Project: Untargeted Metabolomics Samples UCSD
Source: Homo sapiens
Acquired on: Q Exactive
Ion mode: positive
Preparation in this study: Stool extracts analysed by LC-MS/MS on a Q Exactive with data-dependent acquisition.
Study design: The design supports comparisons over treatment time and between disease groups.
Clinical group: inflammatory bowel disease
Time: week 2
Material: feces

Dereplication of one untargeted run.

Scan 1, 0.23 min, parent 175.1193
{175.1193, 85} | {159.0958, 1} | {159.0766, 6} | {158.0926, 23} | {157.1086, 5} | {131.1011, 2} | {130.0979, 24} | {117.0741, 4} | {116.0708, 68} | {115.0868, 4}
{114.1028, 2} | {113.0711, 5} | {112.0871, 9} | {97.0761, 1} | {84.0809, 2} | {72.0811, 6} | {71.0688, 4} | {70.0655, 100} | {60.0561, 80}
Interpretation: Level 2: Arginine | C6H14N4O2 | [M+H]+ | N=C(N)NCCCC(N)C(=O)O.
Peak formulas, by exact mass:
  70.0655 C4H8N+
  72.0811 C4H10N+
  112.0871 C5H10N3+ loss of CH5NO2
  113.0711 C5H9N2O+ loss of CH6N2O
  114.1028 C5H12N3+ loss of CH3NO2
  115.0868 C5H11N2O+ loss of CH4N2O
  116.0708 C5H10NO2+ loss of CH5N3
  130.0979 C5H12N3O+ loss of CH3NO
  157.1086 C6H13N4O+ loss of H2O
  158.0926 C6H12N3O2+ loss of NH3
  175.1193 C6H15N4O2+ precursor

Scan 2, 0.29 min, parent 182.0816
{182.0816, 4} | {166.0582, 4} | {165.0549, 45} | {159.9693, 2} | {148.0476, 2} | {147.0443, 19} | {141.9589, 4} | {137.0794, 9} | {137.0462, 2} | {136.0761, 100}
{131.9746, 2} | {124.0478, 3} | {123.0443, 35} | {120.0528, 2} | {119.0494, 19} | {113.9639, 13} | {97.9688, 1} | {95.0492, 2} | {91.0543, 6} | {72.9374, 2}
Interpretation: Level 2: Tyrosine | C9H11NO3 | [M+H]+ | NC(Cc1ccc(O)cc1)C(=O)O.
Peak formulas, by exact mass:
  91.0543 C7H7+ loss of C2H5NO3
  95.0492 C6H7O+ loss of C3H5NO2
  119.0494 C8H7O+ loss of CH5NO2
  123.0443 C7H7O2+ loss of C2H5NO
  136.0761 C8H10NO+ loss of CH2O2
  147.0443 C9H7O2+ loss of H2O + NH3
  165.0549 C9H9O3+ loss of NH3
  182.0816 C9H12NO3+ precursor

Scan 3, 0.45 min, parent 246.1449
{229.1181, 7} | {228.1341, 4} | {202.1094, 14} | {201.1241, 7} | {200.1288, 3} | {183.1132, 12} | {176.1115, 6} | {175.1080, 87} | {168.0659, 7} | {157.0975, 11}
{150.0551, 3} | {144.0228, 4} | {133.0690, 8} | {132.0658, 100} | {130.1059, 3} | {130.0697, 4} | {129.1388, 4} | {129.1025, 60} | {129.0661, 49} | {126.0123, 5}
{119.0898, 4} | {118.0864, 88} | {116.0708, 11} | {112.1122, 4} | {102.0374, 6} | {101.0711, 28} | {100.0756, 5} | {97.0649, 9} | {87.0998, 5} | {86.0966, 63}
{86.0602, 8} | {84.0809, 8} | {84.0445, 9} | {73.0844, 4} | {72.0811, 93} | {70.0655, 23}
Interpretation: Not annotated.

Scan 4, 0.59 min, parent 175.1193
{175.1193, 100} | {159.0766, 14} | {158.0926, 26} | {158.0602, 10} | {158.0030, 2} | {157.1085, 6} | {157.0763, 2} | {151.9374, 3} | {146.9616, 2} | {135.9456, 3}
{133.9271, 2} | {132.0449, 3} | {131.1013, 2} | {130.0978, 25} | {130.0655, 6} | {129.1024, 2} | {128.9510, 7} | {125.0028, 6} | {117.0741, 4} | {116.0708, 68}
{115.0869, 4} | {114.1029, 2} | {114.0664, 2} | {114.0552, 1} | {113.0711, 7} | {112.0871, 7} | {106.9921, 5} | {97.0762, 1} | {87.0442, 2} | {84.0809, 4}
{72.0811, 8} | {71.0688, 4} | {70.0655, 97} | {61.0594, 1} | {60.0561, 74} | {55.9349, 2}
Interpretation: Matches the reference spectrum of Arginine. Formula C6H14N4O2, ion [M+H]+, structure N=C(N)NCCCC(N)C(=O)O.
Peak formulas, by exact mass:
  70.0655 C4H8N+
  72.0811 C4H10N+
  112.0871 C5H10N3+ loss of CH5NO2
  113.0711 C5H9N2O+ loss of CH6N2O
  114.1029 C5H12N3+ loss of CH3NO2
  115.0869 C5H11N2O+ loss of CH4N2O
  116.0708 C5H10NO2+ loss of CH5N3
  130.0978 C5H12N3O+ loss of CH3NO
  157.1085 C6H13N4O+ loss of H2O
  158.0926 C6H12N3O2+ loss of NH3
  175.1193 C6H15N4O2+ precursor

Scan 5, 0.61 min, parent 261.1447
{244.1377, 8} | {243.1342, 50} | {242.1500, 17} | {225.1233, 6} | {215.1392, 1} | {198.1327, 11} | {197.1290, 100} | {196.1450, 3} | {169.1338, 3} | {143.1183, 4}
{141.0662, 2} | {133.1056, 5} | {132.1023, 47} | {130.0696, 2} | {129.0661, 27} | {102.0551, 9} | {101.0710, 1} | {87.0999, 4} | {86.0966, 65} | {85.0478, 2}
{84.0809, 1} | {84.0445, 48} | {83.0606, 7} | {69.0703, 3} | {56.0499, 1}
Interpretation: C11H21N2O5+; most likely C11H20N2O5 as [M+H]+. No structure assigned. Class: Carboxylic acids and derivatives.
Structure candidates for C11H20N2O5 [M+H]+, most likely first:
  glutamylisoleucine, CCC(C)C(NC(=O)C(N)CCC(=O)O)C(=O)O, p=43%
  Glu-Leu, CC(C)CC(NC(=O)C(N)CCC(=O)O)C(=O)O, p=3%
  gamma-Glu-Ile, CCC(C)C(NC(=O)CCC(N)C(=O)O)C(=O)O, p=3%
  none of these, p=51%
Peak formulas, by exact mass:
  83.0606 C4H7N2+
  84.0445 C4H6NO+
  86.0966 C5H12N+
  102.0551 C4H8NO2+
  129.0661 C5H9N2O2+
  132.1023 C6H14NO2+
  197.1290 C10H17N2O2+ loss of CH2O2 + H2O
  225.1233 C11H17N2O3+ loss of 2 H2O
  243.1342 C11H19N2O4+ loss of H2O

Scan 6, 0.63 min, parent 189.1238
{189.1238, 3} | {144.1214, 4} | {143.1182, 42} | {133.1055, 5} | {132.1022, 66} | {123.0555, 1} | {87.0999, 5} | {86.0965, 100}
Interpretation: C8H17N2O3+; most likely C8H16N2O3 as [M+H]+. No structure assigned. Class: Carboxylic acids and derivatives.
Structure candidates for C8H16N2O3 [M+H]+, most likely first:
  Gly-Ile, CCC(C)C(NC(=O)CN)C(=O)O, p=15%
  Gly-Leu, CC(C)CC(NC(=O)CN)C(=O)O, p=12%
  none of these, p=73%
Peak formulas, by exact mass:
  86.0965 C5H12N+
  132.1022 C6H14NO2+ loss of C2H3NO
  143.1182 C7H15N2O+ loss of CH2O2
  189.1238 C8H17N2O3+ precursor

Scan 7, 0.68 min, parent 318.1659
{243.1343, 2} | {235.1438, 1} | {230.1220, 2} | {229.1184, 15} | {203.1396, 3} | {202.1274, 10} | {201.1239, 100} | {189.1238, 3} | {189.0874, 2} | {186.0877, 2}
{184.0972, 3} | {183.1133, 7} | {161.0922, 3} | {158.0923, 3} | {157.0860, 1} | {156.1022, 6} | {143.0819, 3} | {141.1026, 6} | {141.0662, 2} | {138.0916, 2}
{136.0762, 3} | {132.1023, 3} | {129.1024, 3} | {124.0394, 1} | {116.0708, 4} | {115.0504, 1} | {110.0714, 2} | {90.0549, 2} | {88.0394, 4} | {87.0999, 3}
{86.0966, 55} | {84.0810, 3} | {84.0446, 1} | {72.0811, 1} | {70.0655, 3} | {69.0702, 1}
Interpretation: C13H24N3O6+; most likely C13H23N3O6 as [M+H]+. No structure assigned.
Structure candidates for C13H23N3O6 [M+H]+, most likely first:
  Asp-Leu-Ala, CC(C)CC(NC(=O)C(N)CC(=O)O)C(=O)NC(C)C(=O)O, p=12%
  Asp-Ile-Ala, CCC(C)C(NC(=O)C(N)CC(=O)O)C(=O)NC(C)C(=O)O, p=7%
  none of these, p=81%
Peak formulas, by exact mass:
  86.0966 C5H12N+
  116.0708 C5H10NO2+
  141.1026 C7H13N2O+
  156.1022 C8H14NO2+
  183.1133 C9H15N2O2+
  201.1239 C9H17N2O3+
  229.1184 C10H17N2O4+ loss of C3H7NO2

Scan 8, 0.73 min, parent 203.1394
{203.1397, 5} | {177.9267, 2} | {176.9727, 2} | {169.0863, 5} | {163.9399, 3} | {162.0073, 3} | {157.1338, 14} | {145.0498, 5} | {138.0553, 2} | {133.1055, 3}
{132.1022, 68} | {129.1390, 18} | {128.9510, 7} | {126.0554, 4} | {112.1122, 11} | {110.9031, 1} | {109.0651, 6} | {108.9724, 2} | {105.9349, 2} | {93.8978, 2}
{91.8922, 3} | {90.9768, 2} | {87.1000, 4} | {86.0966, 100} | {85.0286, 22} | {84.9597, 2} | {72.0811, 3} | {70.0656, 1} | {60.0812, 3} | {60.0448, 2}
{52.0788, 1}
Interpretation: [M+H]+ of C9H18N2O3. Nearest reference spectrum Ala-Leu, CC(C)CC(N=C(O)C(C)N)C(=O)O; the fit is partial, so an isomer is as likely.
Peak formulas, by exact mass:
  86.0966 C5H12N+
  112.1122 C7H14N+ loss of C2H5NO3
  129.1390 C7H17N2+ loss of C2H2O3
  132.1022 C6H14NO2+ loss of C3H5NO
  157.1338 C8H17N2O+ loss of CH2O2
  203.1397 C9H19N2O3+ precursor

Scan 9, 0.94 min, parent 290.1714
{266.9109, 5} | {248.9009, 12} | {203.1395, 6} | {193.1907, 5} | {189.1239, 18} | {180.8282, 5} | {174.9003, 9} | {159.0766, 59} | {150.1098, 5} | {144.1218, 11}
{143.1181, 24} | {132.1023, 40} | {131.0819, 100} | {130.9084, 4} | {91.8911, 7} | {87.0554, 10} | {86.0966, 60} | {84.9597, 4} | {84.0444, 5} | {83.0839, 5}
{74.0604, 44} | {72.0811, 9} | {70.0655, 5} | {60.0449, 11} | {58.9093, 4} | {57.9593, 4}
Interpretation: C12H24N3O5+; most likely C12H23N3O5 as [M+H]+. No structure assigned. Class: Carboxylic acids and derivatives.
Structure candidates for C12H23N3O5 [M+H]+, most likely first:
  Thr-Gly-Leu, CC(C)CC(NC(=O)CNC(=O)C(N)C(C)O)C(=O)O, p=29%
  Thr-Gly-Ile, CCC(C)C(NC(=O)CNC(=O)C(N)C(C)O)C(=O)O, p=13%
  none of these, p=58%
Peak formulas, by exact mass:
  60.0449 C2H6NO+
  70.0655 C4H8N+
  72.0811 C4H10N+
  74.0604 C3H8NO+
  84.0444 C4H6NO+
  86.0966 C5H12N+
  87.0554 C3H7N2O+
  131.0819 C5H11N2O2+
  132.1023 C6H14NO2+
  143.1181 C7H15N2O+
  159.0766 C6H11N2O3+
  189.1239 C8H17N2O3+
  203.1395 C9H19N2O3+ loss of C3H5NO2

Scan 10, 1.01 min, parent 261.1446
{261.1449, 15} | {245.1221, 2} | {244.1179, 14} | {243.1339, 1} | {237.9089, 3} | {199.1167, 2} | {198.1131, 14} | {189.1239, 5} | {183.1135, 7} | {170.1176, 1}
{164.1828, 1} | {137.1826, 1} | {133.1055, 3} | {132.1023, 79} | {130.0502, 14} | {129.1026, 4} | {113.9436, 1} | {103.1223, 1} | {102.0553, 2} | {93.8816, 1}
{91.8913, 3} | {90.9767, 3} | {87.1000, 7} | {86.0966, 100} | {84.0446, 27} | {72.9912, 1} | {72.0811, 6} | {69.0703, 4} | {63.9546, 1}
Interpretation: C11H20N2O5, seen as [M+H]+. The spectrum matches gamma-Glutamylleucine, C(C)(C)CC(NC(=O)CCC(N)C(=O)O)C(=O)O (MSI level 2). A positional isomer or stereoisomer could give the same spectrum.
Peak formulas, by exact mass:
  84.0446 C4H6NO+
  86.0966 C5H12N+
  102.0553 C4H8NO2+
  130.0502 C5H8NO3+
  132.1023 C6H14NO2+
  170.1176 C9H16NO2+ loss of C2H5NO3
  198.1131 C10H16NO3+ loss of CH5NO2
  243.1339 C11H19N2O4+ loss of H2O
  244.1179 C11H18NO5+ loss of NH3
  261.1449 C11H21N2O5+ precursor

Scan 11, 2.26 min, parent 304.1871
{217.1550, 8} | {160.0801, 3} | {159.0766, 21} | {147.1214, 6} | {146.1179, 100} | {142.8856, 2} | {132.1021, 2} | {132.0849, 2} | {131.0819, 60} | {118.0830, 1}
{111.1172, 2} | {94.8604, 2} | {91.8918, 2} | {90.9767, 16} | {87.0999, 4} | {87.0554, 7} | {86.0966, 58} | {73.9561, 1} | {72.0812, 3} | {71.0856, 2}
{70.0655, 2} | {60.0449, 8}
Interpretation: C13H26N3O5+; most likely C13H25N3O5 as [M+H]+. No structure assigned. Class: Polypeptides.
Peak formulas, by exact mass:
  60.0449 C2H6NO+
  86.0966 C5H12N+
  87.0554 C3H7N2O+
  131.0819 C5H11N2O2+
  146.1179 C7H16NO2+
  159.0766 C6H11N2O3+
  217.1550 C10H21N2O3+ loss of C3H5NO2

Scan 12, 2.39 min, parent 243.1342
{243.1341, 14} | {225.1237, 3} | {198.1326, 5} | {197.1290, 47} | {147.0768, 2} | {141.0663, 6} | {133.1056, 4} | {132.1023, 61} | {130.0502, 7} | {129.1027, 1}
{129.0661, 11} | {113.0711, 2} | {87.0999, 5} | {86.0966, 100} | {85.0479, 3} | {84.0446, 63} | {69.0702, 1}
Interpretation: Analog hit: Pyroglutamylvaline | CC(C)C(NC(=O)C1CCC(=O)N1)C(=O)O | [M+H]+ | delta +14.0157 | +CH2. Ion C11H19N2O4+, neutral C11H18N2O4. Most simply one more CH2 (methylated form or homolog), position undetermined. The scaffold is a hypothesis.
Peak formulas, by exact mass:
  69.0702 C5H9+
  84.0446 C4H6NO+
  86.0966 C5H12N+
  129.0661 C5H9N2O2+
  132.1023 C6H14NO2+
  197.1290 C10H17N2O2+ loss of CH2O2
  225.1237 C11H17N2O3+ loss of H2O
  243.1341 C11H19N2O4+ precursor

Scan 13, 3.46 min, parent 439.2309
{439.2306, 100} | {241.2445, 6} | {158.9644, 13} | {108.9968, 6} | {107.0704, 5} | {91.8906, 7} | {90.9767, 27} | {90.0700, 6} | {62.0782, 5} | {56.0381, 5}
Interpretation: Not annotated.

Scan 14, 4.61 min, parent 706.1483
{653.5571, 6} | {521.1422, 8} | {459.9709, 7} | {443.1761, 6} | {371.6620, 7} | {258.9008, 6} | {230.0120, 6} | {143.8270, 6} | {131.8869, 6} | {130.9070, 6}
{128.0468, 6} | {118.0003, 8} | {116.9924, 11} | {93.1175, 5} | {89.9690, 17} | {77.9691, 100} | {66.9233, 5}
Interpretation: Unassigned.

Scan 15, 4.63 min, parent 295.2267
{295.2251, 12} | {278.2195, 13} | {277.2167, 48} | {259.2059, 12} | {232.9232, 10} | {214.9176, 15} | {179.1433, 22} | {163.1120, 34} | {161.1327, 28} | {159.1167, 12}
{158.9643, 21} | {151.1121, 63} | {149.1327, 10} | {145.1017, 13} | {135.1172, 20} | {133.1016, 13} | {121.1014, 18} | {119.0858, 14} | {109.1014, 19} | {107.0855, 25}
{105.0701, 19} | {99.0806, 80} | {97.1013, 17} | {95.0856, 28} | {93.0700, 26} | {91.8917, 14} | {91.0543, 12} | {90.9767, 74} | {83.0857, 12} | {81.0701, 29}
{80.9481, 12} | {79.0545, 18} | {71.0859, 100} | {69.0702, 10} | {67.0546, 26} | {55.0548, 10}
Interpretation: Composition C18H31O3+; not identified further.
Peak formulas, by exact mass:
  55.0548 C4H7+
  67.0546 C5H7+
  69.0702 C5H9+
  71.0859 C5H11+
  79.0545 C6H7+
  81.0701 C6H9+
  83.0857 C6H11+
  91.0543 C7H7+
  93.0700 C7H9+
  95.0856 C7H11+
  97.1013 C7H13+
  99.0806 C6H11O+
  105.0701 C8H9+
  107.0855 C8H11+
  109.1014 C8H13+
  119.0858 C9H11+
  121.1014 C9H13+
  133.1016 C10H13+
  135.1172 C10H15+
  145.1017 C11H13+
  149.1327 C11H17+
  151.1121 C10H15O+
  159.1167 C12H15+
  161.1327 C12H17+
  163.1120 C11H15O+
  179.1433 C12H19O+
  259.2059 C18H27O+ loss of 2 H2O
  277.2167 C18H29O2+ loss of H2O
  295.2251 C18H31O3+ precursor

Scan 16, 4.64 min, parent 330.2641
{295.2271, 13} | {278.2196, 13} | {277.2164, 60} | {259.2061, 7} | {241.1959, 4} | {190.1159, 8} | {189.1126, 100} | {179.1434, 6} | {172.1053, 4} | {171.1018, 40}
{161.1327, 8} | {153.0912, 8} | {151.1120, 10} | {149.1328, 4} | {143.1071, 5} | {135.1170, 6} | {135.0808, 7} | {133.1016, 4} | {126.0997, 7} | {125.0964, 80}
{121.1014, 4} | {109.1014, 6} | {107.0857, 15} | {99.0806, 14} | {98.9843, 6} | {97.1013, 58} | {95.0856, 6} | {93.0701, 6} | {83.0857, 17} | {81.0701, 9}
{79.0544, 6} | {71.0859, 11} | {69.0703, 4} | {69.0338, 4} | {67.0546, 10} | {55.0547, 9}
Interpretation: C18H36NO4+; most likely C18H32O4 as [M+NH4]+. No structure assigned. Class: Fatty Acyls.
Peak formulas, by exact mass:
  55.0547 C4H7+
  67.0546 C5H7+
  69.0703 C5H9+
  71.0859 C5H11+
  79.0544 C6H7+
  81.0701 C6H9+
  83.0857 C6H11+
  93.0701 C7H9+
  95.0856 C7H11+
  97.1013 C7H13+
  99.0806 C6H11O+
  107.0857 C8H11+
  109.1014 C8H13+
  125.0964 C8H13O+
  133.1016 C10H13+
  135.0808 C9H11O+
  135.1170 C10H15+
  143.1071 C8H15O2+
  151.1120 C10H15O+
  153.0912 C9H13O2+
  161.1327 C12H17+
  171.1018 C9H15O3+
  179.1434 C12H19O+
  189.1126 C9H17O4+
  259.2061 C18H27O+ loss of H9NO3
  277.2164 C18H29O2+ loss of 2 H2O + NH3
  295.2271 C18H31O3+ loss of H2O + NH3

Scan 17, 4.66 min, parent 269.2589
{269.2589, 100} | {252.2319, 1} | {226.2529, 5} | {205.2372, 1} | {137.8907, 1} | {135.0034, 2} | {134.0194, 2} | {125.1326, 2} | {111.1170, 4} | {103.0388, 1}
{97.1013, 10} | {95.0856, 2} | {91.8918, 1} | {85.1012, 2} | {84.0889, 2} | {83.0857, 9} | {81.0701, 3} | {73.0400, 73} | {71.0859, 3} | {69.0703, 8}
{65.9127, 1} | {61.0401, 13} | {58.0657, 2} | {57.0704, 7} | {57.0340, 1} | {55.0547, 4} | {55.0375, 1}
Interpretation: C16H33N2O+; most likely C16H32N2O as [M+H]+. No structure assigned.
Peak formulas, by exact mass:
  55.0547 C4H7+
  57.0704 C4H9+
  69.0703 C5H9+
  71.0859 C5H11+
  73.0400 C2H5N2O+
  83.0857 C6H11+
  97.1013 C7H13+
  111.1170 C8H15+
  226.2529 C15H32N+ loss of HNCO
  269.2589 C16H33N2O+ precursor

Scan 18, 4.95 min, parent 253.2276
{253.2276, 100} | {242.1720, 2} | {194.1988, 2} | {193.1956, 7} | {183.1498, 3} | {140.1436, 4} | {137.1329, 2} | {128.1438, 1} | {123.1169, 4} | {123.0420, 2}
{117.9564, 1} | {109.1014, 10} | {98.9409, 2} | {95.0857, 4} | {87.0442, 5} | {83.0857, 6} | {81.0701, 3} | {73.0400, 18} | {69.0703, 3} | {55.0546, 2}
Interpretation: Composition C15H29N2O+; not identified further.
Peak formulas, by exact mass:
  55.0546 C4H7+
  69.0703 C5H9+
  73.0400 C2H5N2O+
  81.0701 C6H9+
  83.0857 C6H11+
  95.0857 C7H11+
  109.1014 C8H13+
  123.1169 C9H15+
  128.1438 C8H18N+
  137.1329 C10H17+
  140.1436 C9H18N+
  183.1498 C10H19N2O+ loss of C5H10
  193.1956 C14H25+ loss of CH4N2O
  253.2276 C15H29N2O+ precursor
